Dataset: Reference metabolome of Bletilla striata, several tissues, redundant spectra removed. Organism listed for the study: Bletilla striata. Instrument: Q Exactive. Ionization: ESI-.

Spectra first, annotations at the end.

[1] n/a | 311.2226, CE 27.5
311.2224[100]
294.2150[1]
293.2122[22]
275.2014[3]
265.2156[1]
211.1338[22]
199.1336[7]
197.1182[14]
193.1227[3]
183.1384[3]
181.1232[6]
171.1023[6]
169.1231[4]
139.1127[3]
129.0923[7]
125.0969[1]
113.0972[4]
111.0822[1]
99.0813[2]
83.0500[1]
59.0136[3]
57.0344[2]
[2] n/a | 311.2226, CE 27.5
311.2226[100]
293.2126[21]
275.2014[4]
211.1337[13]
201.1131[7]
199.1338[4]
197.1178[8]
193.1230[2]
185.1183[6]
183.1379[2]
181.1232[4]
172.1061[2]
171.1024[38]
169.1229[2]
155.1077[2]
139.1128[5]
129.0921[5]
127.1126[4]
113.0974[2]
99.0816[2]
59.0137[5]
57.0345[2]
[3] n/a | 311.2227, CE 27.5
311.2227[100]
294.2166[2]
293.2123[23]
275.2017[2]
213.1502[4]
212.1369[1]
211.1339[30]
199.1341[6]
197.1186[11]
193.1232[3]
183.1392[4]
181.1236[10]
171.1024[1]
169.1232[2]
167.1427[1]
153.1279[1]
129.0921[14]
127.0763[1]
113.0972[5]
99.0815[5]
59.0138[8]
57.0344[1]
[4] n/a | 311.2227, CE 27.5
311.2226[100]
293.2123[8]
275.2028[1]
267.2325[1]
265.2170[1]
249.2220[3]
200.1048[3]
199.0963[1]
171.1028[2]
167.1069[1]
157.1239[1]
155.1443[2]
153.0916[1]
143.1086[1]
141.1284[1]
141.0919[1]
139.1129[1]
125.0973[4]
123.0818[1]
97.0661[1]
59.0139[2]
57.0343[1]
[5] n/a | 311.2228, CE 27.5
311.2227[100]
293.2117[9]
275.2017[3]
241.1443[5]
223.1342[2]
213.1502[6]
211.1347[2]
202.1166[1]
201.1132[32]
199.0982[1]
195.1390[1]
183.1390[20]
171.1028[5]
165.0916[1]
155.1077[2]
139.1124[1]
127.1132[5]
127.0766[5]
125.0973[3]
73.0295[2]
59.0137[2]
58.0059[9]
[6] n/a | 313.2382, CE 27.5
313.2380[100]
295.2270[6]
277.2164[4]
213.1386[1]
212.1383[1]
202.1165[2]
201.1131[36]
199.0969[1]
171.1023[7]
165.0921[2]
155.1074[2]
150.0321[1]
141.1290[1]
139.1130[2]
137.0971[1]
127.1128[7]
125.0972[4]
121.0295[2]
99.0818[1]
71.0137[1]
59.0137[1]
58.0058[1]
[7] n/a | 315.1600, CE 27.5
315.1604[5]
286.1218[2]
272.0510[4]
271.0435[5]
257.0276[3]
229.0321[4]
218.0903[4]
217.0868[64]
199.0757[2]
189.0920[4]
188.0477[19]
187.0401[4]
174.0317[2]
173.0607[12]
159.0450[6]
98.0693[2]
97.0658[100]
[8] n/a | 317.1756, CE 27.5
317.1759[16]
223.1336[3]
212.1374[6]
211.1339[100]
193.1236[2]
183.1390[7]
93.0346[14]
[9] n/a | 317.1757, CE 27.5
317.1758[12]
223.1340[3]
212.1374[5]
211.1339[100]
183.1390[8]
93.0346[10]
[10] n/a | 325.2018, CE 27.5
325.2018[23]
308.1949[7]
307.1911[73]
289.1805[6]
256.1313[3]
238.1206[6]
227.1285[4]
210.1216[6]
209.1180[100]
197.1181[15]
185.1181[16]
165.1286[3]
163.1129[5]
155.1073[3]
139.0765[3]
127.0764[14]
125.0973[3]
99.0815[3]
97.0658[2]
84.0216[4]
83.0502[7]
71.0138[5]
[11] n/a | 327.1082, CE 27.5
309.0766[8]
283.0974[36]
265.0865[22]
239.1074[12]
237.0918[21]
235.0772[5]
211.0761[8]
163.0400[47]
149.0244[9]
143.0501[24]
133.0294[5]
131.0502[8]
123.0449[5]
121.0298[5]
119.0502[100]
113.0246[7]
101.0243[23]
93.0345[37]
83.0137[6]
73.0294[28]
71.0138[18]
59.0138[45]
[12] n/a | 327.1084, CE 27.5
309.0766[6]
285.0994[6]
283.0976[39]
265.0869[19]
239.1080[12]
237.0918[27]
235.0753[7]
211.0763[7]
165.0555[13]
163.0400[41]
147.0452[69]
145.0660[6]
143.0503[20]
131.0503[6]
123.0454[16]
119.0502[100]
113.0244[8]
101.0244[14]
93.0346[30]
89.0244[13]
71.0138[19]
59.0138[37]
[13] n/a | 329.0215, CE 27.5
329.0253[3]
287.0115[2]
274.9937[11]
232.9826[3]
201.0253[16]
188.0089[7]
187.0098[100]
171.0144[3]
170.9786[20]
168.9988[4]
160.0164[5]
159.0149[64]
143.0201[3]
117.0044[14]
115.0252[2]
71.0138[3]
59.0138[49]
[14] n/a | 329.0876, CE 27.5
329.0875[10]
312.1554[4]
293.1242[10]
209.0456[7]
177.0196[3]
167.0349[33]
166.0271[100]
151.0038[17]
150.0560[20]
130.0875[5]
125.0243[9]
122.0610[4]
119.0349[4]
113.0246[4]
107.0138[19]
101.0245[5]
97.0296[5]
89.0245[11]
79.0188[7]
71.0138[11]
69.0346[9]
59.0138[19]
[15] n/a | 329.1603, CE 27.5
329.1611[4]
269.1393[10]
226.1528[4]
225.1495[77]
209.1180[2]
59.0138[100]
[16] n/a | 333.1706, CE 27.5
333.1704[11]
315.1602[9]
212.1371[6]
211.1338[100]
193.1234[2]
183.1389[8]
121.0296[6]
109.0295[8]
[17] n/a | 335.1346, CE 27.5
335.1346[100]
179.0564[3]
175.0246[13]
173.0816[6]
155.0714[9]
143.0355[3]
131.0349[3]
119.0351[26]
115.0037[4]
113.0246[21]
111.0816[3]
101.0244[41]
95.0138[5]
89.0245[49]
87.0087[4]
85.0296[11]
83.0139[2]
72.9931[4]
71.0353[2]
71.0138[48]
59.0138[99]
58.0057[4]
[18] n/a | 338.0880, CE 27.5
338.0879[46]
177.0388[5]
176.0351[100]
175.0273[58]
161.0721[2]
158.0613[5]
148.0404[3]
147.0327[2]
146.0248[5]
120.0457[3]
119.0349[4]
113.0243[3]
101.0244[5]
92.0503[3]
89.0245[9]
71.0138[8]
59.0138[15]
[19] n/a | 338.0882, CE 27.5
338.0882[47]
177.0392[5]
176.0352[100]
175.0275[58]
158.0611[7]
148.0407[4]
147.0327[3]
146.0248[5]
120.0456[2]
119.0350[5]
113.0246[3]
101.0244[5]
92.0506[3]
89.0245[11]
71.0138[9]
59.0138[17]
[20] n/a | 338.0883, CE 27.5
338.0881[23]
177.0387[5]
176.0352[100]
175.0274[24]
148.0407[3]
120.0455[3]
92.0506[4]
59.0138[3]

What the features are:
1 (311.2226): The ion is C18H31O4-.
Assigned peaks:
57.0344 C3H5O-
59.0136 C2H3O2-
83.0500 C5H7O-
99.0813 C6H11O-
111.0822 C7H11O-
113.0972 C7H13O- (loss of C11H18O3)
125.0969 C8H13O- (loss of C10H18O3)
129.0923 C7H13O2- (loss of C11H18O2)
139.1127 C9H15O- (loss of C9H16O3)
169.1231 C10H17O2- (loss of C8H14O2)
171.1023 C9H15O3- (loss of C9H16O)
181.1232 C11H17O2- (loss of C7H14O2)
197.1182 C11H17O3- (loss of C7H14O)
211.1338 C12H19O3- (loss of C6H12O)
293.2122 C18H29O3- (loss of H2O)
311.2224 C18H31O4- precursor
2 (311.2226): The ion is C18H31O4-.
Assigned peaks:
57.0345 C3H5O-
59.0137 C2H3O2-
99.0816 C6H11O-
113.0974 C7H13O- (loss of C11H18O3)
127.1126 C8H15O- (loss of C10H16O3)
129.0921 C7H13O2- (loss of C11H18O2)
139.1128 C9H15O- (loss of C9H16O3)
155.1077 C9H15O2- (loss of C9H16O2)
171.1024 C9H15O3- (loss of C9H16O)
181.1232 C11H17O2- (loss of C7H14O2)
185.1183 C10H17O3- (loss of C8H14O)
199.1338 C11H19O3- (loss of C7H12O)
201.1131 C10H17O4- (loss of C8H14)
211.1337 C12H19O3- (loss of C6H12O)
293.2126 C18H29O3- (loss of H2O)
311.2226 C18H31O4- precursor
3 (311.2227): The ion is C18H31O4-.
Assigned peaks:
57.0344 C3H5O-
59.0138 C2H3O2-
99.0815 C6H11O-
113.0972 C7H13O- (loss of C11H18O3)
127.0763 C7H11O2- (loss of C11H20O2)
129.0921 C7H13O2- (loss of C11H18O2)
169.1232 C10H17O2- (loss of C8H14O2)
171.1024 C9H15O3- (loss of C9H16O)
181.1236 C11H17O2- (loss of C7H14O2)
183.1392 C11H19O2- (loss of C7H12O2)
193.1232 C12H17O2- (loss of C6H14O2)
197.1186 C11H17O3- (loss of C7H14O)
199.1341 C11H19O3- (loss of C7H12O)
211.1339 C12H19O3- (loss of C6H12O)
213.1502 C12H21O3- (loss of C6H10O)
275.2017 C18H27O2- (loss of 2 H2O)
293.2123 C18H29O3- (loss of H2O)
311.2227 C18H31O4- precursor
4 (311.2227): The ion is C18H31O4-. Likely class: Fatty Acyls.
Assigned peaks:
57.0343 C3H5O-
59.0139 C2H3O2-
97.0661 C6H9O-
123.0818 C8H11O- (loss of C10H20O3)
125.0973 C8H13O- (loss of C10H18O3)
139.1129 C9H15O- (loss of C9H16O3)
141.0919 C8H13O2- (loss of C10H18O2)
141.1284 C9H17O- (loss of C9H14O3)
143.1086 C8H15O2- (loss of C10H16O2)
153.0916 C9H13O2- (loss of C9H18O2)
155.1443 C10H19O- (loss of C8H12O3)
157.1239 C9H17O2- (loss of C9H14O2)
171.1028 C9H15O3- (loss of C9H16O)
275.2028 C18H27O2- (loss of 2 H2O)
293.2123 C18H29O3- (loss of H2O)
311.2226 C18H31O4- precursor
5 (311.2228): The ion is C18H31O4-. Likely class: Fatty Acyls.
Assigned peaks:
59.0137 C2H3O2-
73.0295 C3H5O2-
125.0973 C8H13O- (loss of C10H18O3)
127.0766 C7H11O2- (loss of C11H20O2)
127.1132 C8H15O- (loss of C10H16O3)
155.1077 C9H15O2- (loss of C9H16O2)
171.1028 C9H15O3- (loss of C9H16O)
183.1390 C11H19O2- (loss of C7H12O2)
195.1390 C12H19O2- (loss of C6H12O2)
199.0982 C10H15O4- (loss of C8H16)
201.1132 C10H17O4- (loss of C8H14)
211.1347 C12H19O3- (loss of C6H12O)
213.1502 C12H21O3- (loss of C6H10O)
223.1342 C13H19O3- (loss of C5H12O)
241.1443 C13H21O4- (loss of C5H10)
275.2017 C18H27O2- (loss of 2 H2O)
311.2227 C18H31O4- precursor
6 (313.2382): The ion is C18H33O4-. Likely class: Fatty Acyls.
Assigned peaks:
59.0137 C2H3O2-
121.0295 C7H5O2- (loss of C11H28O2)
125.0972 C8H13O- (loss of C10H20O3)
127.1128 C8H15O- (loss of C10H18O3)
139.1130 C9H15O- (loss of C9H18O3)
155.1074 C9H15O2- (loss of C9H18O2)
165.0921 C10H13O2- (loss of C8H20O2)
171.1023 C9H15O3- (loss of C9H18O)
201.1131 C10H17O4- (loss of C8H16)
313.2380 C18H33O4- precursor
7 (315.1600): The ion is C19H23O4-.
Assigned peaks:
97.0658 C6H9O-
159.0450 C10H7O2- (loss of C9H16O2)
173.0607 C11H9O2- (loss of C8H14O2)
188.0477 C11H8O3-•
217.0868 C13H13O3- (loss of C6H10O)
315.1604 C19H23O4- precursor
8 (317.1756): Likely formula C19H26O4 ([M-H]-, ion C19H25O4-).
Assigned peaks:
93.0346 C6H5O-
183.1390 C11H19O2- (loss of C8H6O2)
211.1339 C12H19O3- (loss of C7H6O)
317.1759 C19H25O4- precursor
9 (317.1757): Likely formula C19H26O4 ([M-H]-, ion C19H25O4-).
Assigned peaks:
93.0346 C6H5O-
183.1390 C11H19O2- (loss of C8H6O2)
211.1339 C12H19O3- (loss of C7H6O)
317.1758 C19H25O4- precursor
10 (325.2018): Likely formula C18H30O5 ([M-H]-, ion C18H29O5-).
Assigned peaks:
71.0138 C3H3O2-
83.0502 C5H7O-
127.0764 C7H11O2- (loss of C11H18O3)
163.1129 C11H15O- (loss of C7H14O4)
185.1181 C10H17O3- (loss of C8H12O2)
197.1181 C11H17O3- (loss of C7H12O2)
209.1180 C12H17O3- (loss of C6H12O2)
325.2018 C18H29O5- precursor
11 (327.1082): Likely formula C15H20O8 ([M-H]-, ion C15H19O8-).
Assigned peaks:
59.0138 C2H3O2-
71.0138 C3H3O2-
73.0294 C3H5O2-
83.0137 C4H3O2-
93.0345 C6H5O-
101.0243 C4H5O3-
113.0246 C5H5O3-
119.0502 C8H7O-
121.0298 C7H5O2-
123.0449 C7H7O2-
131.0502 C9H7O- (loss of C6H12O7)
133.0294 C8H5O2- (loss of C7H14O6)
143.0501 C10H7O- (loss of C5H12O7)
149.0244 C8H5O3- (loss of C7H14O5)
163.0400 C9H7O3- (loss of C6H12O5)
12 (327.1084): Likely formula C15H20O8 ([M-H]-, ion C15H19O8-).
Assigned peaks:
59.0138 C2H3O2-
71.0138 C3H3O2-
89.0244 C3H5O3-
93.0346 C6H5O-
101.0244 C4H5O3-
113.0244 C5H5O3-
119.0502 C8H7O-
123.0454 C7H7O2-
131.0503 C9H7O- (loss of C6H12O7)
143.0503 C10H7O- (loss of C5H12O7)
145.0660 C10H9O- (loss of C5H10O7)
147.0452 C9H7O2- (loss of C6H12O6)
163.0400 C9H7O3- (loss of C6H12O5)
165.0555 C9H9O3- (loss of C6H10O5)
211.0763 C14H11O2- (loss of CH8O6)
13 (329.0215): Unknown.
14 (329.0876): Likely formula C14H18O9 ([M-H]-, ion C14H17O9-). Likely class: Organooxygen compounds.
Assigned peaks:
59.0138 C2H3O2-
69.0346 C4H5O-
71.0138 C3H3O2-
79.0188 C5H3O-
89.0245 C3H5O3-
97.0296 C5H5O2-
101.0245 C4H5O3-
113.0246 C5H5O3-
119.0349 C4H7O4-
125.0243 C6H5O3-
166.0271 C8H6O4-•
167.0349 C8H7O4- (loss of C6H10O5)
209.0456 C10H9O5- (loss of C4H8O4)
329.0875 C14H17O9- precursor
15 (329.1603): The ion is C16H25O7-.
Assigned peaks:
59.0138 C2H3O2-
225.1495 C13H21O3- (loss of C3H4O4)
329.1611 C16H25O7- precursor
16 (333.1706): The ion is C19H25O5-.
Assigned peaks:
109.0295 C6H5O2-
121.0296 C7H5O2-
183.1389 C11H19O2- (loss of C8H6O3)
211.1338 C12H19O3- (loss of C7H6O2)
315.1602 C19H23O4- (loss of H2O)
333.1704 C19H25O5- precursor
17 (335.1346): The ion is C14H23O9-.
Assigned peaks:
59.0138 C2H3O2-
71.0138 C3H3O2-
85.0296 C4H5O2-
87.0087 C3H3O3-
89.0245 C3H5O3-
95.0138 C5H3O2-
101.0244 C4H5O3-
113.0246 C5H5O3-
115.0037 C4H3O4-
119.0351 C4H7O4-
155.0714 C8H11O3- (loss of C6H12O6)
173.0816 C8H13O4- (loss of C6H10O5)
175.0246 C6H7O6- (loss of C8H16O3)
335.1346 C14H23O9- precursor
18 (338.0880): Likely formula C15H17NO8 ([M-H]-, ion C15H16NO8-).
Possible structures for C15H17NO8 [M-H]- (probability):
O=c1[nH]c2ccccc2c(O)c1OC1OC(CO)C(O)C(O)C1O (in silico): 9%
O=c1[nH]c2ccccc2c(OC2OC(CO)C(O)C(O)C2O)c1O: 8%
other: 83%
Assigned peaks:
59.0138 C2H3O2-
71.0138 C3H3O2-
89.0245 C3H5O3-
101.0244 C4H5O3-
119.0349 C4H7O4-
158.0613 C10H8NO- (loss of C5H8O7)
175.0273 C9H5NO3-•
176.0351 C9H6NO3- (loss of C6H10O5)
338.0879 C15H16NO8- precursor
19 (338.0882): Likely formula C15H17NO8 ([M-H]-, ion C15H16NO8-).
Possible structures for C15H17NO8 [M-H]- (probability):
O=c1[nH]c2ccccc2c(O)c1OC1OC(CO)C(O)C(O)C1O (in silico): 9%
O=c1[nH]c2ccccc2c(OC2OC(CO)C(O)C(O)C2O)c1O: 8%
other: 83%
Assigned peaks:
59.0138 C2H3O2-
71.0138 C3H3O2-
89.0245 C3H5O3-
101.0244 C4H5O3-
119.0350 C4H7O4-
148.0407 C8H6NO2- (loss of C7H10O6)
158.0611 C10H8NO- (loss of C5H8O7)
175.0275 C9H5NO3-•
176.0352 C9H6NO3- (loss of C6H10O5)
338.0882 C15H16NO8- precursor
20 (338.0883): Likely formula C15H17NO8 ([M-H]-, ion C15H16NO8-).
Possible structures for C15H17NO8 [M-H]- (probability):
O=c1[nH]c2ccccc2c(O)c1OC1OC(CO)C(O)C(O)C1O (in silico): 9%
O=c1[nH]c2ccccc2c(OC2OC(CO)C(O)C(O)C2O)c1O: 8%
other: 83%
Assigned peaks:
175.0274 C9H5NO3-•
176.0352 C9H6NO3- (loss of C6H10O5)
338.0881 C15H16NO8- precursor
